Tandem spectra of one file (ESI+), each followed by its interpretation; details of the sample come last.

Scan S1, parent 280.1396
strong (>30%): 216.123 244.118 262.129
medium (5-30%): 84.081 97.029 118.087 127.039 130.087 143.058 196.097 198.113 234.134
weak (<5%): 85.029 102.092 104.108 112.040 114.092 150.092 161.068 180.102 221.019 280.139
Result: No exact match. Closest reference: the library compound, CC(C)CC(NC(C=O)C(O)C(O)C(O)CO)C(=O)O ([M+H]+ 294.1547), shifted by -14.0157 (-CH2). (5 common, 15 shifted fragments) So [M+H]+ of C11H21NO7. Most simply one CH2 fewer (demethylated form or lower homolog), position undetermined. The scaffold is a hypothesis. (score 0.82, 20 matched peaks). Observed at 40 s.
Peak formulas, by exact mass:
- 85.029 C4H5O2+ (C7H17NO5 lost)
- 97.029 C5H5O2+ (C6H17NO5 lost)
- 114.092 C6H12NO+ (C5H10O6 lost)
- 118.087 C5H12NO2+ (C6H10O5 lost)
- 127.039 C6H7O3+ (C5H15NO4 lost)
- 150.092 C9H12NO+ (C2H10O6 lost)
- 180.102 C10H14NO2+ (CH8O5 lost)
- 196.097 C10H14NO3+ (CH8O4 lost)
- 198.113 C10H16NO3+ (CH6O4 lost)
- 216.123 C10H18NO4+ (CH2O2 + H2O lost)
- 234.134 C10H20NO5+ (CH2O2 lost)
- 244.118 C11H18NO5+ (2 H2O lost)
- 262.129 C11H20NO6+ (H2O lost)
- 280.139 C11H22NO7+ (precursor)

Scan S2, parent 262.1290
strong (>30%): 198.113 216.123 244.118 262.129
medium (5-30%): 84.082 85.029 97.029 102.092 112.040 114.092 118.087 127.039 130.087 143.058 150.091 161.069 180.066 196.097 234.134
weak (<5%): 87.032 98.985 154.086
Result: Ion formula C11H20NO6+; adduct and structure open. Likely class: Carboxylic acids and derivatives. Estimated probability 1.00. Possibly an in-source product of S1. Observed at 40 s.
Peak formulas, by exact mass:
- 84.082 C5H10N+ (C6H10O6 lost)
- 85.029 C4H5O2+ (C7H15NO4 lost)
- 97.029 C5H5O2+ (C6H15NO4 lost)
- 102.092 C5H12NO+ (C6H8O5 lost)
- 112.040 C5H6NO2+ (C6H14O4 lost)
- 114.092 C6H12NO+ (C5H8O5 lost)
- 118.087 C5H12NO2+ (C6H8O4 lost)
- 127.039 C6H7O3+ (C5H13NO3 lost)
- 130.087 C6H12NO2+ (C5H8O4 lost)
- 150.091 C9H12NO+ (C2H8O5 lost)
- 154.086 C8H12NO2+ (C3H8O4 lost)
- 180.066 C9H10NO3+ (C2H10O3 lost)
- 196.097 C10H14NO3+ (CH6O3 lost)
- 198.113 C10H16NO3+ (CH2O2 + H2O lost)
- 216.123 C10H18NO4+ (CH2O2 lost)
- 234.134 C10H20NO5+ (CO lost)
- 244.118 C11H18NO5+ (H2O lost)
- 262.129 C11H20NO6+ (precursor)

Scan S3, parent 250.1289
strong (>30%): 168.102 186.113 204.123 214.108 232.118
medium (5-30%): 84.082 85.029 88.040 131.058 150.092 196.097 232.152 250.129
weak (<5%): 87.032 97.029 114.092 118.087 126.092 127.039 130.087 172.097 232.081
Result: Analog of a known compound (CC(C)CC(NC(C=O)C(O)C(O)C(O)CO)C(=O)O); mass difference -44.0262, -C2H4O. (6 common, 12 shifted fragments) So [M+H]+ of C10H19NO6. The formula is firmer than the structure. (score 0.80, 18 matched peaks). Observed at 40 s.
Peak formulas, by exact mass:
- 84.082 C5H10N+ (C5H10O6 lost)
- 85.029 C4H5O2+ (C6H15NO4 lost)
- 97.029 C5H5O2+ (C5H15NO4 lost)
- 114.092 C6H12NO+ (C4H8O5 lost)
- 126.092 C7H12NO+ (C3H8O5 lost)
- 127.039 C6H7O3+ (C4H13NO3 lost)
- 130.087 C6H12NO2+ (C4H8O4 lost)
- 150.092 C9H12NO+ (CH8O5 lost)
- 168.102 C9H14NO2+ (CH6O4 lost)
- 186.113 C9H16NO3+ (CH2O2 + H2O lost)
- 196.097 C10H14NO3+ (3 H2O lost)
- 204.123 C9H18NO4+ (CH2O2 lost)
- 214.108 C10H16NO4+ (2 H2O lost)
- 232.118 C10H18NO5+ (H2O lost)
- 250.129 C10H20NO6+ (precursor)

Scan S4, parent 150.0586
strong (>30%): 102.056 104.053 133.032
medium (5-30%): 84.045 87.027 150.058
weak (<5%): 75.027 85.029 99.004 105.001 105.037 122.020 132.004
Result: Ion formula C5H12NO2S+; adduct and structure open. Likely class: Carboxylic acids and derivatives. Estimated probability 1.00. Observed at 41 s.
Peak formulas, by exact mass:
- 84.045 C4H6NO+ (CH6OS lost)
- 87.027 C4H7S+ (CH5NO2 lost)
- 102.056 C4H8NO2+ (CH4S lost)
- 104.053 C4H10NS+ (CH2O2 lost)
- 133.032 C5H9O2S+ (NH3 lost)
- 150.058 C5H12NO2S+ (precursor)

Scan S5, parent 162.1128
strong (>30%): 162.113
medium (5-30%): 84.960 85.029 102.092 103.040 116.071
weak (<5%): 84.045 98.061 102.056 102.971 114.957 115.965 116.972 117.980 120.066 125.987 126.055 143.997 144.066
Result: Ion formula C7H16NO3+; adduct and structure open. Likely class: Organonitrogen compounds. Estimated probability 1.00. Observed at 42 s.
Peak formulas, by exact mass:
- 84.045 C4H6NO+ (C3H10O2 lost)
- 85.029 C4H5O2+ (C3H11NO lost)
- 98.061 C5H8NO+ (C2H8O2 lost)
- 102.056 C4H8NO2+ (C3H8O lost)
- 102.092 C5H12NO+ (C2H4O2 lost)
- 103.040 C4H7O3+ (C3H9N lost)
- 116.071 C5H10NO2+ (C2H6O lost)
- 162.113 C7H16NO3+ (precursor)

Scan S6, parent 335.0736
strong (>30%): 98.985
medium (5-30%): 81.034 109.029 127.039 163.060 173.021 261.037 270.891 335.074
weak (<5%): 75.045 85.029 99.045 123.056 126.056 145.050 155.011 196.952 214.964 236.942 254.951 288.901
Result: Likely formula C9H19O11P ([M+H]+, ion C9H20O11P+). Likely class: Glycerophospholipids. Estimated probability 1.00. Observed at 42 s.
Possible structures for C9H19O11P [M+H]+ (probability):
- Glycerylphosphoinositol, O=P(O)(OCC(O)CO)OC1C(O)C(O)C(O)C(O)C1O: 39%
- O=P(O)(OCC(O)CO)OC1OC(CO)C(O)C(O)C1O: 4%
- O=P(O)(OC(CO)CO)OC1C(O)C(O)C(O)C(O)C1O (in silico): 3%
- other: 54%
Peak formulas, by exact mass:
- 81.034 C5H5O+
- 98.985 H4O4P+
- 109.029 C6H5O2+
- 127.039 C6H7O3+
- 163.060 C6H11O5+ (C3H9O6P lost)
- 173.021 C3H10O6P+ (C6H10O5 lost)
- 261.037 C6H14O9P+ (C3H6O2 lost)
- 335.074 C9H20O11P+ (precursor)

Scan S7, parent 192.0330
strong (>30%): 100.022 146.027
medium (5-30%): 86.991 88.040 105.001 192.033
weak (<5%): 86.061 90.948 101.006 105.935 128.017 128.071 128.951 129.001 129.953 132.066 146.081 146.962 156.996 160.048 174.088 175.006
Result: Likely formula C6H9NO4S ([M+H]+, ion C6H10NO4S+). Likely class: Carboxylic acids and derivatives. Estimated probability 0.99. Observed at 45 s.
Possible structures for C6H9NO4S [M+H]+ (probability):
- 2-methyl-1,3-thiazolidine-2,4-dicarboxylic acid, CC1(C(=O)O)NC(C(=O)O)CS1: 50%
- 2-(carboxymethyl)-1,3-thiazolidine-4-carboxylic acid, O=C(O)CC1NC(C(=O)O)CS1: 8%
- 2-methyl-1,3-thiazolidine-2,5-dicarboxylic acid, CC1(C(=O)O)NCC(C(=O)O)S1: 5%
- thiomorpholine-3,5-dicarboxylic acid, O=C(O)C1CSCC(C(=O)O)N1: 4%
- other: 33%
Peak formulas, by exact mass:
- 86.991 C3H3OS+ (C3H7NO3 lost)
- 88.040 C3H6NO2+ (C3H4O2S lost)
- 100.022 C4H6NS+ (C2H4O4 lost)
- 105.001 C3H5O2S+ (C3H5NO2 lost)
- 129.001 C5H5O2S+ (CH5NO2 lost)
- 146.027 C5H8NO2S+ (CH2O2 lost)
- 192.033 C6H10NO4S+ (precursor)

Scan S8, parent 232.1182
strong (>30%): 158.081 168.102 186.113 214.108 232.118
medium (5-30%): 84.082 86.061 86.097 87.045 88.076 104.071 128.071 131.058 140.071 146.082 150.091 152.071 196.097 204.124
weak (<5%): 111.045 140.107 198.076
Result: Ion formula probably C10H18NO5+. Estimated probability 0.85. Observed at 48 s.
Peak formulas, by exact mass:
- 84.082 C5H10N+ (C5H8O5 lost)
- 86.061 C4H8NO+ (C6H10O4 lost)
- 86.097 C5H12N+ (C5H6O5 lost)
- 87.045 C4H7O2+ (C6H11NO3 lost)
- 88.076 C4H10NO+ (C6H8O4 lost)
- 104.071 C4H10NO2+ (C6H8O3 lost)
- 111.045 C6H7O2+ (C4H11NO3 lost)
- 128.071 C6H10NO2+ (C4H8O3 lost)
- 140.071 C7H10NO2+ (C3H8O3 lost)
- 140.107 C8H14NO+ (C2H4O4 lost)
- 146.082 C6H12NO3+ (C4H6O2 lost)
- 150.091 C9H12NO+ (CH6O4 lost)
- 152.071 C8H10NO2+ (C2H8O3 lost)
- 158.081 C7H12NO3+ (C3H6O2 lost)
- 168.102 C9H14NO2+ (CH2O2 + H2O lost)
- 186.113 C9H16NO3+ (CH2O2 lost)
- 196.097 C10H14NO3+ (2 H2O lost)
- 198.076 C9H12NO4+ (CH6O lost)
- 204.124 C9H18NO4+ (CO lost)
- 214.108 C10H16NO4+ (H2O lost)
- 232.118 C10H18NO5+ (precursor)

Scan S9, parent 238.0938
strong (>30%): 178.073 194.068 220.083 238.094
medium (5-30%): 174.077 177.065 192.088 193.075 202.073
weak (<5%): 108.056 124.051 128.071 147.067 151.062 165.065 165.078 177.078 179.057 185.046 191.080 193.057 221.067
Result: [M+H]+, C9H11N5O3, CC(O)C(O)c1cnc2[nH]c(N)nc(=O)c2n1, Biopterin [level 2]. Belongs to Pteridines and derivatives. Observed at 49 s.
Peak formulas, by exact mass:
- 108.056 C5H6N3+ (C4H6N2O3 lost)
- 124.051 C5H6N3O+ (C4H6N2O2 lost)
- 147.067 C7H7N4+ (C2H5NO3 lost)
- 151.062 C6H7N4O+ (C3H5NO2 lost)
- 165.078 C7H9N4O+ (C2H3NO2 lost)
- 177.065 C7H7N5O+•
- 178.073 C7H8N5O+ (C2H4O2 lost)
- 179.057 C7H7N4O2+ (C2H5NO lost)
- 185.046 C9H5N4O+ (2 H2O + NH3 lost)
- 192.088 C8H10N5O+ (CH2O2 lost)
- 194.068 C7H8N5O2+ (C2H4O lost)
- 202.073 C9H8N5O+ (2 H2O lost)
- 220.083 C9H10N5O2+ (H2O lost)
- 221.067 C9H9N4O3+ (NH3 lost)
- 238.094 C9H12N5O3+ (precursor)

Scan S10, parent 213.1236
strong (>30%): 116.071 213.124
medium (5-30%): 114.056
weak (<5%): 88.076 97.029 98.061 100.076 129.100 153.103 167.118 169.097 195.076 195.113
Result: Likely formula C10H16N2O3 ([M+H]+, ion C10H17N2O3+). Likely class: Carboxylic acids and derivatives. Estimated probability 0.78. Observed at 49 s.
Possible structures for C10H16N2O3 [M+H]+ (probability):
- Pro-Pro, O=C(O)C1CCCN1C(=O)C1CCCN1: 10%
- other: 90%
Peak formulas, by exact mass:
- 100.076 C5H10NO+ (C5H7NO2 lost)
- 114.056 C5H8NO2+ (C5H9NO lost)
- 116.071 C5H10NO2+ (C5H7NO lost)
- 169.097 C8H13N2O2+ (C2H4O lost)
- 195.113 C10H15N2O2+ (H2O lost)
- 213.124 C10H17N2O3+ (precursor)

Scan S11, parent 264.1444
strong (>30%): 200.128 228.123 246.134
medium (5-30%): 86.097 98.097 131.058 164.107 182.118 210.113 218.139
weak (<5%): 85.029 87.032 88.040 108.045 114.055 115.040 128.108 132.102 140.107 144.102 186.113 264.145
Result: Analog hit: a known compound | CC(C)CC(NC(C=O)C(O)C(O)C(O)CO)C(=O)O | [M+H]+ | delta -30.0106 | -CH2O. 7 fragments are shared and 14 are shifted. Likely C11H21NO6, observed as [M+H]+. The formula is firmer than the structure. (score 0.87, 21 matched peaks). Observed at 50 s.
Peak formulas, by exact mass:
- 85.029 C4H5O2+ (C7H17NO4 lost)
- 86.097 C5H12N+ (C6H10O6 lost)
- 88.040 C3H6NO2+ (C8H16O4 lost)
- 98.097 C6H12N+ (C5H10O6 lost)
- 114.055 C5H8NO2+ (C6H14O4 lost)
- 128.108 C7H14NO+ (C4H8O5 lost)
- 132.102 C6H14NO2+ (C5H8O4 lost)
- 140.107 C8H14NO+ (C3H8O5 lost)
- 144.102 C7H14NO2+ (C4H8O4 lost)
- 164.107 C10H14NO+ (CH8O5 lost)
- 182.118 C10H16NO2+ (CH6O4 lost)
- 186.113 C9H16NO3+ (C2H6O3 lost)
- 200.128 C10H18NO3+ (CH2O2 + H2O lost)
- 210.113 C11H16NO3+ (3 H2O lost)
- 218.139 C10H20NO4+ (CH2O2 lost)
- 228.123 C11H18NO4+ (2 H2O lost)
- 246.134 C11H20NO5+ (H2O lost)
- 264.145 C11H22NO6+ (precursor)

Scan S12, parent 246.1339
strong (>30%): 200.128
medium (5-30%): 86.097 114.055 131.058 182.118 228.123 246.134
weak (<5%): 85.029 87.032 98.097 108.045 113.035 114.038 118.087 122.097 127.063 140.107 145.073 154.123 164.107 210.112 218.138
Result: Ion formula C11H20NO5+; adduct and structure open. Likely class: Carboxylic acids and derivatives. Estimated probability 1.00. Co-elutes with S11, which gives this ion as a fragment: possibly formed in the source. Observed at 50 s.
Peak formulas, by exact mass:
- 86.097 C5H12N+ (C6H8O5 lost)
- 114.055 C5H8NO2+ (C6H12O3 lost)
- 182.118 C10H16NO2+ (CH2O2 + H2O lost)
- 200.128 C10H18NO3+ (CH2O2 lost)
- 228.123 C11H18NO4+ (H2O lost)
- 246.134 C11H20NO5+ (precursor)

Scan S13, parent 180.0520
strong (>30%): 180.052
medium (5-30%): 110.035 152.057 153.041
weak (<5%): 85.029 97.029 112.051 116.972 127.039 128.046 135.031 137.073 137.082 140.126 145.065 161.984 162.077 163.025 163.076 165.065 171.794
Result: Likely formula C6H5N5O2 ([M+H]+, ion C6H6N5O2+). Estimated probability 0.95. Observed at 53 s.
Possible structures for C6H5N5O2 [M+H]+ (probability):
- Isoxanthopterin, N=c1nc(O)c2ncc(O)nc2[nH]1: 29%
- Xanthopterin, Nc1nc(O)c2[nH]c(=O)cnc2n1: 18%
- 2-amino-6-oxo-1,7-dihydropurine-8-carbaldehyde, Nc1nc2nc(C=O)[nH]c2c(=O)[nH]1: 4%
- other: 49%
Peak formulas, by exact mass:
- 110.035 C4H4N3O+ (C2H2N2O lost)
- 112.051 C4H6N3O+ (C2N2O lost)
- 127.039 C4H5N3O2+•
- 135.031 C5H3N4O+ (CH3NO lost)
- 152.057 C5H6N5O+ (CO lost)
- 153.041 C5H5N4O2+ (HCN lost)
- 180.052 C6H6N5O2+ (precursor)

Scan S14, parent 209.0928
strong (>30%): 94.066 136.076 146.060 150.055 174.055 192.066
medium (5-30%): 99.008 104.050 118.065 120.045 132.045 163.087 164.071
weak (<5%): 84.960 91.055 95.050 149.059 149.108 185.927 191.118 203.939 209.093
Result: Putatively Kynurenine (C10H12N2O3, [M+H]+): Nc1ccccc1C(=O)CC(N)C(=O)O. (Organic oxygen compounds / Organooxygen compounds). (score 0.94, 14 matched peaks). Observed at 65 s.
Peak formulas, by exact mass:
- 94.066 C6H8N+ (piece *c1ccccc1N)
- 99.008 C4H3O3+ (C6H10N2 lost)
- 104.050 C7H6N+ (C3H7NO3 lost)
- 118.065 C8H8N+ (C2H5NO3 lost)
- 120.045 C7H6NO+ (piece *C(=O)c1ccccc1N)
- 132.045 C8H6NO+ (C2H7NO2 lost)
- 136.076 C8H10NO+ (piece *CC(=O)c1ccccc1N)
- 146.060 C9H8NO+ (CH5NO2 lost)
- 150.055 C8H8NO2+ (C2H5NO lost)
- 163.087 C9H11N2O+ (CH2O2 lost)
- 164.071 C9H10NO2+ (CH3NO lost)
- 174.055 C10H8NO2+ (H2O + NH3 lost)
- 192.066 C10H10NO3+ (NH3 lost)
- 209.093 C10H13N2O3+ (precursor)

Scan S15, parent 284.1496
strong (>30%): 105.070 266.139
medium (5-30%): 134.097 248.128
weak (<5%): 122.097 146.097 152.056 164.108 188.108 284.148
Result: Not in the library, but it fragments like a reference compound (OCC(O)C(O)C(O)C(CO)NCCc1ccccc1) offset by -2.0157 = -H2. (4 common, 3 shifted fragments) Ion C14H22NO5+, neutral C14H21NO5. Reads as two fewer hydrogens (one more ring or double bond). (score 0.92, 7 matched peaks). Observed at 66 s.
Peak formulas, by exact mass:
- 105.070 C8H9+ (C6H13NO5 lost)
- 122.097 C8H12N+ (C6H10O5 lost)
- 134.097 C9H12N+ (C5H10O5 lost)
- 146.097 C10H12N+ (C4H10O5 lost)
- 164.108 C10H14NO+ (C4H8O4 lost)
- 248.128 C14H18NO3+ (2 H2O lost)
- 266.139 C14H20NO4+ (H2O lost)
- 284.148 C14H22NO5+ (precursor)

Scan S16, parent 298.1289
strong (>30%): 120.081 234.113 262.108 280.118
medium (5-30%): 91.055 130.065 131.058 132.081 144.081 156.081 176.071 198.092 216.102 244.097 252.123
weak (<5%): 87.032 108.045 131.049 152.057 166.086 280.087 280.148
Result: Likely formula C14H19NO6 ([M+H]+, ion C14H20NO6+). Likely class: Carboxylic acids and derivatives. Estimated probability 0.97. Observed at 74 s.
Possible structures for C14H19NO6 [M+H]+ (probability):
- O=C(O)C(Cc1ccccc1)NCC1(O)OCC(O)C1O: 24%
- O=C(O)C(Cc1ccccc1)NCC(=O)C(O)C(O)CO: 19%
- other: 57%
Peak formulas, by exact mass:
- 91.055 C7H7+
- 120.081 C8H10N+ (C6H10O6 lost)
- 130.065 C9H8N+ (C5H12O6 lost)
- 131.049 C9H7O+ (C5H13NO5 lost)
- 132.081 C9H10N+ (C5H10O6 lost)
- 144.081 C10H10N+ (C4H10O6 lost)
- 156.081 C11H10N+ (C3H10O6 lost)
- 176.071 C10H10NO2+ (C4H10O4 lost)
- 198.092 C13H12NO+ (CH8O5 lost)
- 216.102 C13H14NO2+ (CH6O4 lost)
- 234.113 C13H16NO3+ (CH2O2 + H2O lost)
- 244.097 C14H14NO3+ (3 H2O lost)
- 252.123 C13H18NO4+ (CH2O2 lost)
- 262.108 C14H16NO4+ (2 H2O lost)

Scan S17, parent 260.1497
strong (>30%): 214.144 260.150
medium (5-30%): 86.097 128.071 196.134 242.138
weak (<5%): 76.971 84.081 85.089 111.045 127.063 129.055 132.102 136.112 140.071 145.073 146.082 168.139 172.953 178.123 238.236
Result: Likely formula C12H21NO5 ([M+H]+, ion C12H22NO5+). Likely class: Carboxylic acids and derivatives. Estimated probability 0.99. Observed at 75 s.
Peak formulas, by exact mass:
- 86.097 C5H12N+ (C7H10O5 lost)
- 128.071 C6H10NO2+ (C6H12O3 lost)
- 140.071 C7H10NO2+ (C5H12O3 lost)
- 196.134 C11H18NO2+ (CH2O2 + H2O lost)
- 214.144 C11H20NO3+ (CH2O2 lost)
- 260.150 C12H22NO5+ (precursor)

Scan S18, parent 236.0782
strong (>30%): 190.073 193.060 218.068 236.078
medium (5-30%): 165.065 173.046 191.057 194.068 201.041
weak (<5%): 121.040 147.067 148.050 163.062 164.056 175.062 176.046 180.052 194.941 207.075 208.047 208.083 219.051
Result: Likely formula C9H9N5O3 ([M+H]+, ion C9H10N5O3+). Likely class: Pteridines and derivatives. Estimated probability 0.95. Observed at 101 s.
Possible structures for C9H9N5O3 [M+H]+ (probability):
- 2-amino-6-(1-hydroxy-2-oxopropyl)-3H-pteridin-4-one, CC(=O)C(O)c1cnc2nc(N)[nH]c(=O)c2n1: 25%
- CC(O)=Cc1nc2c(=O)[nH]c(N)nc2[nH]c1=O: 7%
- other: 68%
Peak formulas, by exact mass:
- 163.062 C7H7N4O+ (C2H3NO2 lost)
- 173.046 C8H5N4O+ (CH5NO2 lost)
- 176.046 C8H6N3O2+ (CH4N2O lost)
- 180.052 C6H6N5O2+ (C3H4O lost)
- 190.073 C8H8N5O+ (CH2O2 lost)
- 191.057 C8H7N4O2+ (CH3NO lost)
- 193.060 C7H7N5O2+•
- 194.068 C7H8N5O2+ (C2H2O lost)
- 201.041 C9H5N4O2+ (H2O + NH3 lost)
- 208.047 C7H6N5O3+ (C2H4 lost)
- 218.068 C9H8N5O2+ (H2O lost)
- 236.078 C9H10N5O3+ (precursor)

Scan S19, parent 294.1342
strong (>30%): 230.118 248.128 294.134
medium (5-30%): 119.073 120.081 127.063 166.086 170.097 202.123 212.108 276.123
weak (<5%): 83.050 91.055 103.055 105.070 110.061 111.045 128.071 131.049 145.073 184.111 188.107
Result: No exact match. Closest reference: 2-[[(1R)-1-carboxy-2-phenylethyl]amino]pentanedioic acid, O=C(O)CCC(NC(Cc1ccccc1)C(=O)O)C(=O)O ([M+H]+ 296.1129), shifted by -1.9793 (+CH2 -O). 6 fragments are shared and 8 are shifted. So [M+H]+ of C15H19NO5. Treat the relationship as a lead only. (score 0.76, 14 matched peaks). Observed at 156 s.
Peak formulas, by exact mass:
- 83.050 C5H7O+
- 91.055 C7H7+
- 103.055 C8H7+ (C7H13NO5 lost)
- 105.070 C8H9+ (C7H11NO5 lost)
- 119.073 C8H9N+•
- 120.081 C8H10N+ (C7H10O5 lost)
- 128.071 C6H10NO2+ (C9H10O3 lost)
- 131.049 C9H7O+ (C6H13NO4 lost)
- 166.086 C9H12NO2+ (C6H8O3 lost)
- 202.123 C13H16NO+ (C2H4O4 lost)
- 212.108 C14H14NO+ (CH6O4 lost)
- 230.118 C14H16NO2+ (CH2O2 + H2O lost)
- 248.128 C14H18NO3+ (CH2O2 lost)
- 294.134 C15H20NO5+ (precursor)

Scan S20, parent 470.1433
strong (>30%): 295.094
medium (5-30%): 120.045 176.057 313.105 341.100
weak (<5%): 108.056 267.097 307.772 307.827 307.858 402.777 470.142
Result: Likely formula C20H19N7O7 ([M+H]+, ion C20H20N7O7+). Likely class: Carboxylic acids and derivatives. Estimated probability 0.97. Observed at 160 s.
Possible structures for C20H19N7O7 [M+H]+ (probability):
- N=c1nc(O)c2nc(CN(C=O)c3ccc(C(=O)NC(CCC(=O)O)C(=O)O)cc3)cnc2[nH]1: 45%
- other: 55%
Peak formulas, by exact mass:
- 120.045 C7H6NO+
- 470.142 C20H20N7O7+ (precursor)

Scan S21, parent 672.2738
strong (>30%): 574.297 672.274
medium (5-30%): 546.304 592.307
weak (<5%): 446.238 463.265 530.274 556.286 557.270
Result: No annotation. Observed at 164 s.

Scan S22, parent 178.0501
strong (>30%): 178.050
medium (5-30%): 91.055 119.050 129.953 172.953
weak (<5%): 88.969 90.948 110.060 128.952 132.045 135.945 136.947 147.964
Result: Likely formula C9H7NO3 ([M+H]+, ion C9H8NO3+). Estimated probability 0.95. Observed at 165 s.
Peak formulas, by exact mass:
- 91.055 C7H7+ (C2HNO3 lost)
- 119.050 C8H7O+ (CHNO2 lost)
- 132.045 C8H6NO+ (CH2O2 lost)
- 178.050 C9H8NO3+ (precursor)

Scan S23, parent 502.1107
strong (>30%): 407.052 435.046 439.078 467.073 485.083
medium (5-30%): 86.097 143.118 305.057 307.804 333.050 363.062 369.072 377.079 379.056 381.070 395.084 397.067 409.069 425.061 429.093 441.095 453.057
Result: Ion C18H26NNaO12P+; neutral C18H26NO12P, RDBE 7; structure open. Observed at 181 s.
Peak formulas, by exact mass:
- 86.097 C5H12N+
- 305.057 C13H15NaO5P+ (C5H11NO7 lost)
- 333.050 C15H11NO8+•
- 363.062 C15H17NaO7P+ (C3H9NO5 lost)
- 369.072 C14H19NaO8P+ (C4H7NO4 lost)
- 379.056 C15H17NaO8P+ (C3H9NO4 lost)
- 397.067 C15H19NaO9P+ (C3H7NO3 lost)
- 409.069 C18H18O9P+ (H8NNaO3 lost)
- 425.061 C16H19NaO10P+ (C2H7NO2 lost)
- 439.078 C17H21NaO10P+ (CH5NO2 lost)
- 441.095 C17H23NaO10P+ (CH3NO2 lost)
- 485.083 C18H23NaO12P+ (NH3 lost)

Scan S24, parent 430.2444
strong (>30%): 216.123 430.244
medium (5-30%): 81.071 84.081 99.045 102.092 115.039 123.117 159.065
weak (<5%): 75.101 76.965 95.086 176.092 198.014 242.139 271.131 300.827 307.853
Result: Ion formula C21H36NO8+; adduct and structure open. Likely class: Carboxylic acids and derivatives. Estimated probability 0.99. Observed at 192 s.
Peak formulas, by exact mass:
- 81.071 C6H9+
- 84.081 C5H10N+
- 99.045 C5H7O2+
- 102.092 C5H12NO+
- 115.039 C5H7O3+
- 123.117 C9H15+
- 159.065 C7H11O4+
- 216.123 C10H18NO4+
- 242.139 C12H20NO4+ (C9H16O4 lost)
- 430.244 C21H36NO8+ (precursor)

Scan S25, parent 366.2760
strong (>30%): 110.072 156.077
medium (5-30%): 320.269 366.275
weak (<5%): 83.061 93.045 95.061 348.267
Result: Likely formula C20H35N3O3 ([M+H]+, ion C20H36N3O3+). Likely class: Carboxylic acids and derivatives. Estimated probability 1.00. Observed at 271 s.
Possible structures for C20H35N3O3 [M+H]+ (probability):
- C14:0 N-Acyl Histidine, CCCCCCCCCCCCCC(=O)NC(Cc1cnc[nH]1)C(=O)O: 14%
- other: 86%
Peak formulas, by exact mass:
- 110.072 C5H8N3+
- 156.077 C6H10N3O2+
- 366.275 C20H36N3O3+ (precursor)

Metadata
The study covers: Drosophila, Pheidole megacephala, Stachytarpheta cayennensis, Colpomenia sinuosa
Mass spectrometer: Q Exactive
Preparation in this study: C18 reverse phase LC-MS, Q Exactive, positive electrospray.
Sample metadata: latitude and longitude as deposited: 21.62 N, 158.02 W; extract: methanol-water (4:1); material: insect; method: C18 reverse phase, positive mode, Q Exactive
Project: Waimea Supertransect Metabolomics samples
